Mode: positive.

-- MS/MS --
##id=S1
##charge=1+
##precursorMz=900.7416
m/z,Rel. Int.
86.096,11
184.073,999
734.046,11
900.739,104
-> Likely formula C52H102NO8P ([M+H]+, ion C52H103NO8P+). Class: Glycerophospholipids. (p = 0.91).

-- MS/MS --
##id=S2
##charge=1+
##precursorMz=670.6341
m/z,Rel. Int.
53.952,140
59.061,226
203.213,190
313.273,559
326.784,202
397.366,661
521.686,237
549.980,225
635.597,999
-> Fragments: 635.597 C41H79O4+, 397.366 C25H49O3+, 313.273 C19H37O3+. Level 3: DG 16:0_22:0 | C41H80O5 | [M+NH4]+. The spectrum gives chain length, not branching or attachment site.

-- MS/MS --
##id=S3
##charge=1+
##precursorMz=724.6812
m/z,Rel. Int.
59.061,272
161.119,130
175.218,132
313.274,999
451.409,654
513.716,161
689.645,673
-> Likely formula C45H86O5 ([M+NH4]+, ion C45H90NO5+). Class: Glycerolipids. (p = 0.98).

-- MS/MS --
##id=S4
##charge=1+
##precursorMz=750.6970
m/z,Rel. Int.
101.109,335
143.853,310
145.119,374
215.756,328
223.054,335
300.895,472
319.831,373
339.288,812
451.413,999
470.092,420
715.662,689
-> DG 18:1_26:1, C47H88O5, [M+NH4]+; diacylglycerol by its class-specific fragments. Double-bond positions are not determined.

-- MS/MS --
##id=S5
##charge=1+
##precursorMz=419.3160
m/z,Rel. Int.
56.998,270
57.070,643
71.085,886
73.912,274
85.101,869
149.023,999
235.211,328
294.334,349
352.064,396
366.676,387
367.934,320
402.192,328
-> Fragments: 149.023 C8H5O3+, 85.101 C6H13+, 71.085 C5H11+, 57.070 C4H9+. Likely formula C26H42O4 ([M+H]+, ion C26H43O4+). Class: Benzene and substituted derivatives. (p = 0.91).
Ranked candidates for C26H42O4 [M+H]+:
  Maxacalcitol, C=C1C(=CC=C2CCCC3(C)C2CCC3C(C)OCCC(C)(C)O)CC(O)CC1O 0.30
  Diisononyl phthalate, CC(C)CCCCCCOC(=O)c1ccccc1C(=O)OCCCCCCC(C)C 0.07
  Octyl decyl phthalate, CCCCCCCCCCOC(=O)c1ccccc1C(=O)OCCCCCCCC 0.07
  Dinonyl phthalate, CCCCCCCCCOC(=O)c1ccccc1C(=O)OCCCCCCCCC 0.03
  not listed 0.53

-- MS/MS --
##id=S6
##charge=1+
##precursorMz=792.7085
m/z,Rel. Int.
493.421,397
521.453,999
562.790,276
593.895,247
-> Likely formula C49H90O6 ([M+NH4]+, ion C49H94NO6+). Class: Glycerolipids. (p = 0.94).

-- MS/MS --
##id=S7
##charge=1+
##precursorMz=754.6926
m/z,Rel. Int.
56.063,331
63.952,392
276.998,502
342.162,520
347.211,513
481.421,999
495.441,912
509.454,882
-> triacylglycerol; TG 43:0; C46H88O6; [M+NH4]+. Only the total of carbons and double bonds is known.

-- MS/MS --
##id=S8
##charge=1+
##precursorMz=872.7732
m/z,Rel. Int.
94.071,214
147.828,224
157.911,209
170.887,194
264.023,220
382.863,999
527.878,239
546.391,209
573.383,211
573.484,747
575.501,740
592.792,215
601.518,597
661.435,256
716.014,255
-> [M+NH4]+ of TG 52:4, C55H98O6 (rule-based lipid annotation). Only the total of carbons and double bonds is known.

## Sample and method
Sample origin: Homo sapiens
MS platform: Thermo Q Exactive Orbitrap
Genotype: THEM6 overexpression
Extract: butanol-methanol 1:1
Strain: CWR22res
Material: prostate cancer cells
Sample metadata: chromatography: Reversed phase; Acquity CSH C18 (100 x 2.1mm, 1.7um); condition: CWR22res_T6_OE
Dataset: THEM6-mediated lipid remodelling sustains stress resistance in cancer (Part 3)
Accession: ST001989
